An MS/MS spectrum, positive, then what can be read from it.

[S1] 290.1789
167.1434 [6] C11H19O+ (loss of C3H9NO2S)
149.1325 [19] C11H17+ (loss of C3H11NO3S)
124.0425 [100] C3H10NO2S+ (loss of C11H18O)
97.1015 [5] C7H13+ (loss of C7H15NO3S)
93.0701 [5] C7H9+ (loss of C7H19NO3S)
83.0861 [19] C6H11+
69.0705 [6] C5H9+
-> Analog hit: FA 11:1 amide of taurine | [M+H]+ | delta -1.9793 | +CH2 -O. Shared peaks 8, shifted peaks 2. So [M+H]+ of C14H27NO3S. Treat the relationship as a lead only. Eluted at 59.0 min.

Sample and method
Source: Streptomyces coelicolor
MS platform: Diones UltiMate 3000
Study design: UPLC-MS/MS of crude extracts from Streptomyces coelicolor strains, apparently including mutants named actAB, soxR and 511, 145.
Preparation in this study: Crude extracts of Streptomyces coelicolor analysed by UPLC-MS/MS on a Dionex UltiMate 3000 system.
Project: Streptomyces data August 2019
Repository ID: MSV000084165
